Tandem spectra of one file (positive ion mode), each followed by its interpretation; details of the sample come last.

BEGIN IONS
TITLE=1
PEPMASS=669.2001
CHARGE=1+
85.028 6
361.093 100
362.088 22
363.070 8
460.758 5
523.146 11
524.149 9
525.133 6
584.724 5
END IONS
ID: C30H37O17+; most likely C30H36O17 as [M+H]+. No structure assigned. Retention time: 6.2 min.
Assigned peaks: 85.028: C4H5O2+ | 363.070: C17H15O9+ | 523.146: C24H27O13+ | 525.133: C27H25O11+

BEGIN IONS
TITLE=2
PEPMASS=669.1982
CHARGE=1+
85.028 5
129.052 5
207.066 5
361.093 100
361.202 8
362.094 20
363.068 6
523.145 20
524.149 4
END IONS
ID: C30H37O17+; most likely C30H36O17 as [M+H]+. No structure assigned. Retention time: 6.2 min.
Assigned peaks: 85.028: C4H5O2+ | 207.066: C11H11O4+ | 361.202: C21H29O5+ | 523.145: C24H27O13+

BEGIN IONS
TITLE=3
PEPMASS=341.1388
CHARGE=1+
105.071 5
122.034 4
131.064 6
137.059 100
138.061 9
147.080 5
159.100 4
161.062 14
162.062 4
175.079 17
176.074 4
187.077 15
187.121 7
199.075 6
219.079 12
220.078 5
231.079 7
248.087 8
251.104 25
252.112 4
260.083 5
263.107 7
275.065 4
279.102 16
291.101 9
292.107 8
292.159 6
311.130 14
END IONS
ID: Ion formula C20H21O5+; adduct and structure open. Retention time: 6.4 min.
Assigned peaks: 105.071: C8H9+ | 137.059: C8H9O2+ | 147.080: C10H11O+ | 159.100: C8H15O3+ | 187.077: C12H11O2+ | 199.075: C13H11O2+ | 219.079: C16H11O+ | 231.079: C17H11O+ | 251.104: C17H15O2+ loss of C3H6O3 | 263.107: C18H15O2+ loss of C2H6O3 | 279.102: C18H15O3+ loss of C2H6O2 | 291.101: C19H15O3+ loss of CH6O2 | 311.130: C19H19O4+ loss of CH2O

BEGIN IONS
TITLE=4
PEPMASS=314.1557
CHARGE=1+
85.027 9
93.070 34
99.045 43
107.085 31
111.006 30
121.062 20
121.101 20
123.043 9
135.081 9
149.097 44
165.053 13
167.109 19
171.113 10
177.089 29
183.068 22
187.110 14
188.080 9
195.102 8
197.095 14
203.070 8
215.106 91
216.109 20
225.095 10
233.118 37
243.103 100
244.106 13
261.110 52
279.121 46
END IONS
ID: Ion formula C15H24NO6+; adduct and structure open. Retention time: 7.1 min.
Assigned peaks: 85.027: C4H5O2+ | 93.070: C7H9+ | 99.045: C5H7O2+ | 107.085: C8H11+ | 111.006: C5H3O3+ | 121.101: C9H13+ | 123.043: C7H7O2+ | 135.081: C9H11O+ | 149.097: C10H13O+ | 165.053: C9H9O3+ | 177.089: C11H13O2+ | 187.110: C13H15O+ | 195.102: C11H15O3+ | 197.095: C14H13O+ | 203.070: C12H11O3+ | 215.106: C14H15O2+ loss of CH9NO4 | 233.118: C14H17O3+ loss of CH7NO3 | 243.103: C15H15O3+ loss of H9NO3 | 261.110: C15H17O4+ loss of 2 H2O + NH3 | 279.121: C15H19O5+ loss of H2O + NH3

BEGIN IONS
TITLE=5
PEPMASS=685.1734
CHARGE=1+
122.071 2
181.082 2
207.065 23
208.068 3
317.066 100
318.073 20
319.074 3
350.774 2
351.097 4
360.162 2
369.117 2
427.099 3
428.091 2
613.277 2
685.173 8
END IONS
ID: Ion formula C33H33O16+; adduct and structure open. Likely class: Flavonoids. Retention time: 7.3 min.
Assigned peaks: 207.065: C11H11O4+ | 317.066: C16H13O7+ | 685.173: C33H33O16+ precursor

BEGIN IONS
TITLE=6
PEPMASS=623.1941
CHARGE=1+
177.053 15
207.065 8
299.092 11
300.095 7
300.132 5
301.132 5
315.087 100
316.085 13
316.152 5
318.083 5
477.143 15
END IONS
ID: C29H35O15+; most likely C29H34O15 as [M+H]+. No structure assigned. Retention time: 8.0 min.
Candidates for C29H34O15 [M+H]+, with the chance of each: Pectolinarin, COc1ccc(-c2cc(=O)c3c(O)c(OC)c(OC4OC(COC5OC(C)C(O)C(O)C5O)C(O)C(O)C4O)cc3o2)cc1, p=0.09 | COc1cc(O)c2c(=O)c(OC)c(-c3ccc(OC4OC(COC5OC(C)C(O)C(O)C5O)C(O)C(O)C4O)cc3)oc2c1, p=0.03 | none of these, p=0.88
Assigned peaks: 177.053: C10H9O3+ | 207.065: C11H11O4+ | 299.092: C17H15O5+ | 315.087: C17H15O6+ | 477.143: C23H25O11+

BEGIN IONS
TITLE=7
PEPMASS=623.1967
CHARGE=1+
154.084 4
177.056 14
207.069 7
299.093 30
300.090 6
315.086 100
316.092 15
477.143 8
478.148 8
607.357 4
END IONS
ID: C29H35O15+; most likely C29H34O15 as [M+H]+. No structure assigned. Retention time: 8.0 min.
Candidates for C29H34O15 [M+H]+, with the chance of each: Pectolinarin, COc1ccc(-c2cc(=O)c3c(O)c(OC)c(OC4OC(COC5OC(C)C(O)C(O)C5O)C(O)C(O)C4O)cc3o2)cc1, p=0.09 | COc1cc(O)c2c(=O)c(OC)c(-c3ccc(OC4OC(COC5OC(C)C(O)C(O)C5O)C(O)C(O)C4O)cc3)oc2c1, p=0.03 | none of these, p=0.88
Assigned peaks: 177.056: C10H9O3+ | 299.093: C17H15O5+ | 315.086: C17H15O6+ | 477.143: C23H25O11+

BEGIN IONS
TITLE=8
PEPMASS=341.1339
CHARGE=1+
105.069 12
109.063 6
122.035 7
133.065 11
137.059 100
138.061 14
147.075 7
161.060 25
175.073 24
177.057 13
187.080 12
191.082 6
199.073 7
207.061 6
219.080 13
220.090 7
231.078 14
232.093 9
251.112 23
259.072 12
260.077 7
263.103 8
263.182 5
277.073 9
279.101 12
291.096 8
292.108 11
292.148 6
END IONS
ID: Ion formula C20H21O5+; adduct and structure open. Retention time: 8.2 min.
Candidates for C20H22O6 [M+H-H2O]+, with the chance of each: Dehydrodiconiferyl alcohol, COc1cc(C2Oc3c(OC)cc(C=CCO)cc3C2CO)ccc1O, p=0.08 | COc1cc(C2Oc3cc(C=CCO)cc(OC)c3C2CO)ccc1O, p=0.04 | none of these, p=0.88
Assigned peaks: 105.069: C8H9+ | 133.065: C9H9O+ | 137.059: C8H9O2+ | 161.060: C10H9O2+ | 175.073: C11H11O2+ | 199.073: C13H11O2+ | 219.080: C16H11O+ | 231.078: C17H11O+ | 279.101: C18H15O3+ loss of C2H6O2

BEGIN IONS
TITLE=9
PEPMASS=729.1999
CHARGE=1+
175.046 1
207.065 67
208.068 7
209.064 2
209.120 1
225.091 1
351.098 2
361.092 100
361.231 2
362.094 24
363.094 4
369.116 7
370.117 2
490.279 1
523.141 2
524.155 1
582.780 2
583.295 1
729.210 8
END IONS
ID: Ion formula C35H37O17+; adduct and structure open. Likely class: Flavonoids. Retention time: 8.6 min.
Assigned peaks: 207.065: C11H11O4+ | 361.092: C18H17O8+ | 369.116: C17H21O9+ | 729.210: C35H37O17+ precursor

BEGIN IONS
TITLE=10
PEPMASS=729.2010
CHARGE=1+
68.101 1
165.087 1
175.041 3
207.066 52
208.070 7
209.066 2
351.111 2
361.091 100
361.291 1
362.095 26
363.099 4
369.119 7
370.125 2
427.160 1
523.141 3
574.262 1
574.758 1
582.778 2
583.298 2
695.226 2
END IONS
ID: Ion formula C35H37O17+; adduct and structure open. Likely class: Flavonoids. Retention time: 8.6 min.
Assigned peaks: 207.066: C11H11O4+ | 361.091: C18H17O8+ | 369.119: C17H21O9+

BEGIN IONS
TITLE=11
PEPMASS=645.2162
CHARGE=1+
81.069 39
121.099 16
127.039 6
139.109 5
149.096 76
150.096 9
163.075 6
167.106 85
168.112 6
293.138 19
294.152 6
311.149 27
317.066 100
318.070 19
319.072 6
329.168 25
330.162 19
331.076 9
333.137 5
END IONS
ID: Ion formula C32H37O14+; adduct and structure open. Likely class: Flavonoids. Retention time: 8.6 min.
Assigned peaks: 81.069: C6H9+ | 127.039: C6H7O3+ | 149.096: C10H13O+ | 163.075: C10H11O2+ | 167.106: C10H15O2+ | 293.138: C16H21O5+ | 311.149: C16H23O6+ | 317.066: C16H13O7+

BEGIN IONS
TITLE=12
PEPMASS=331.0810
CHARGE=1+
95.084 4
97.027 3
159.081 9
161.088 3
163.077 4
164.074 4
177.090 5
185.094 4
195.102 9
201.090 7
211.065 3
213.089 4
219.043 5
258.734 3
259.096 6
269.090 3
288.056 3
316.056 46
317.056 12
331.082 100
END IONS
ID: Ion formula probably C17H15O7+. Likely class: Flavonoids. Retention time: 8.8 min.
Assigned peaks: 97.027: C5H5O2+ | 159.081: C11H11O+ | 185.094: C13H13O+ | 201.090: C13H13O2+ | 213.089: C14H13O2+ | 259.096: C15H15O4+ loss of C2O3 | 331.082: C17H15O7+ precursor

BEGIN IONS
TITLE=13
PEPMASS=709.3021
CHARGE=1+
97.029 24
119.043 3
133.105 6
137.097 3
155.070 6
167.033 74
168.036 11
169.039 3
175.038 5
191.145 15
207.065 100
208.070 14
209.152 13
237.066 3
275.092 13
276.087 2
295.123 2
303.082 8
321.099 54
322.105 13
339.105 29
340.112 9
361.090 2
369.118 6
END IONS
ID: Ion formula C35H49O15+; adduct and structure open. Retention time: 8.9 min.
Assigned peaks: 97.029: C5H5O2+ | 155.070: C8H11O3+ | 167.033: C8H7O4+ | 175.038: C10H7O3+ | 191.145: C13H19O+ | 207.065: C11H11O4+ | 209.152: C13H21O2+ | 275.092: C15H15O5+ | 339.105: C16H19O8+ | 369.118: C17H21O9+

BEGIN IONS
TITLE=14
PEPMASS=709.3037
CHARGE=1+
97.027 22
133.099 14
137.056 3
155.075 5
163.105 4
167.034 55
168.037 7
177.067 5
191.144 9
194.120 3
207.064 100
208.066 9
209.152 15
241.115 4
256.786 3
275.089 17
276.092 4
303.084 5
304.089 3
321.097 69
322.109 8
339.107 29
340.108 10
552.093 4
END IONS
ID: C35H49O15+; most likely C35H48O15 as [M+H]+. No structure assigned. Retention time: 8.9 min.
Candidates for C35H48O15 [M+H]+, with the chance of each: COc1cc(C=CC(=O)OCC2(O)COC(OC3C(OC(C)C=CC4C(C)=CC(=O)CC4(C)C)OC(CO)C(O)C3O)C2O)cc(OC)c1O (in silico), p=0.15 | none of these, p=0.85
Assigned peaks: 97.027: C5H5O2+ | 167.034: C8H7O4+ | 191.144: C13H19O+ | 207.064: C11H11O4+ | 209.152: C13H21O2+ | 275.089: C15H15O5+ | 303.084: C16H15O6+ | 321.097: C16H17O7+ | 339.107: C16H19O8+

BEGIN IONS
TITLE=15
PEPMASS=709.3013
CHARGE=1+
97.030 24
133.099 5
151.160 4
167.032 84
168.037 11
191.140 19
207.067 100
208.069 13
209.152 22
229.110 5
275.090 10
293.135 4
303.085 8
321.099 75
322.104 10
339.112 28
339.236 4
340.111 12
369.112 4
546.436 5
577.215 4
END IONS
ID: C35H49O15+; most likely C35H48O15 as [M+H]+. No structure assigned. Retention time: 8.9 min.
Candidates for C35H48O15 [M+H]+, with the chance of each: COc1cc(C=CC(=O)OCC2(O)COC(OC3C(OC(C)C=CC4C(C)=CC(=O)CC4(C)C)OC(CO)C(O)C3O)C2O)cc(OC)c1O (in silico), p=0.15 | none of these, p=0.85
Assigned peaks: 97.030: C5H5O2+ | 133.099: C10H13+ | 167.032: C8H7O4+ | 207.067: C11H11O4+ | 209.152: C13H21O2+ | 275.090: C15H15O5+ | 303.085: C16H15O6+ | 339.236: C16H35O7+ | 369.112: C24H17O4+ | 577.215: C25H37O15+

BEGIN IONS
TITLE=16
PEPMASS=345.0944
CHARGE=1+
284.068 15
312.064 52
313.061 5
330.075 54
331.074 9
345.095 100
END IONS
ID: C18H17O7+; most likely C18H16O7 as [M+H]+. No structure assigned. Retention time: 11.2 min.
Candidates for C18H16O7 [M+H]+, with the chance of each: Cirsilineol, COc1cc(-c2cc(=O)c3c(O)c(OC)c(OC)cc3o2)ccc1O, p=0.43 | Eupatorin, COc1ccc(-c2cc(=O)c3c(O)c(OC)c(OC)cc3o2)cc1O, p=0.21 | none of these, p=0.36

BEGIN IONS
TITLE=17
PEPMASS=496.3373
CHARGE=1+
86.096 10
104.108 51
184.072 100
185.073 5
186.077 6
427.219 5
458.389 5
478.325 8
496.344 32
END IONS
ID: Ion formula C24H51NO7P+; adduct and structure open. Likely class: Glycerophospholipids. Retention time: 16.2 min.
Assigned peaks: 86.096: C5H12N+ | 104.108: C5H14NO+ | 184.072: C5H15NO4P+ | 478.325: C24H49NO6P+ loss of H2O | 496.344: C24H51NO7P+ precursor

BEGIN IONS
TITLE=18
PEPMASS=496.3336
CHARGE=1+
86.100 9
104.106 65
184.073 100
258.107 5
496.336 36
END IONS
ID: Ion formula C24H51NO7P+; adduct and structure open. Likely class: Glycerophospholipids. Retention time: 16.2 min.
Assigned peaks: 104.106: C5H14NO+ | 184.073: C5H15NO4P+ | 258.107: C8H21NO6P+ | 496.336: C24H51NO7P+ precursor

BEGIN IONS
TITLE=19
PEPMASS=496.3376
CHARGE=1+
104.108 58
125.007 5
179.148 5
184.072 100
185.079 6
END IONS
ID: Ion formula C24H51NO7P+; adduct and structure open. Retention time: 16.2 min.
Assigned peaks: 104.108: C5H14NO+ | 184.072: C5H15NO4P+

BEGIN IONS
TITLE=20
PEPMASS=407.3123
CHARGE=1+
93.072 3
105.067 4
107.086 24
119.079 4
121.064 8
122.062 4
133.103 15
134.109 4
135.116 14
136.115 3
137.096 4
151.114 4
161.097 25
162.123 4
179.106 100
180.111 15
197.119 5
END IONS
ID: C25H43O4+; most likely C25H42O4 as [M+H]+. No structure assigned. Retention time: 23.2 min.
Candidates for C25H42O4 [M+H]+, with the chance of each: CCCCCCCCCCCCCC(=O)OC1CC(C)(C)C2=CC(=O)OC2(C)C1 (in silico), p=0.21 | none of these, p=0.79
Assigned peaks: 107.086: C8H11+ | 121.064: C8H9O+ | 135.116: C10H15+ | 137.096: C9H13O+ | 161.097: C11H13O+ | 179.106: C11H15O2+ | 197.119: C11H17O3+

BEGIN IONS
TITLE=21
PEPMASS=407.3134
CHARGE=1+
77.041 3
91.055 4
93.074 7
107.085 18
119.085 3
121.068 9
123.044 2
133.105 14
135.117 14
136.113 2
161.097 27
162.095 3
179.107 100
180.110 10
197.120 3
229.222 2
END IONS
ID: C25H43O4+; most likely C25H42O4 as [M+H]+. No structure assigned. Retention time: 23.2 min.
Candidates for C25H42O4 [M+H]+, with the chance of each: CCCCCCCCCCCCCC(=O)OC1CC(C)(C)C2=CC(=O)OC2(C)C1 (in silico), p=0.21 | none of these, p=0.79
Assigned peaks: 91.055: C7H7+ | 107.085: C8H11+ | 135.117: C10H15+ | 161.097: C11H13O+ | 179.107: C11H15O2+

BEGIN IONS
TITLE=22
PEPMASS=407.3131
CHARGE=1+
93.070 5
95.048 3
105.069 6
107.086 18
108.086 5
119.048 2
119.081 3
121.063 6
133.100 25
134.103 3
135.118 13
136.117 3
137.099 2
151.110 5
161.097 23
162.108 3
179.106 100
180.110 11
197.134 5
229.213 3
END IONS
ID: C25H43O4+; most likely C25H42O4 as [M+H]+. No structure assigned. Retention time: 23.2 min.
Candidates for C25H42O4 [M+H]+, with the chance of each: CCCCCCCCCCCCCC(=O)OC1CC(C)(C)C2=CC(=O)OC2(C)C1 (in silico), p=0.21 | none of these, p=0.79
Assigned peaks: 93.070: C7H9+ | 105.069: C8H9+ | 107.086: C8H11+ | 133.100: C10H13+ | 135.118: C10H15+ | 151.110: C10H15O+ | 161.097: C11H13O+ | 179.106: C11H15O2+ | 197.134: C15H17+

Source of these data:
Organism or sample type: Eremophila anomala
Instrument: micrOTOF-Q II
Material: leaf extract
Phylogenetic clade: h10
Setting: eremean
Dataset: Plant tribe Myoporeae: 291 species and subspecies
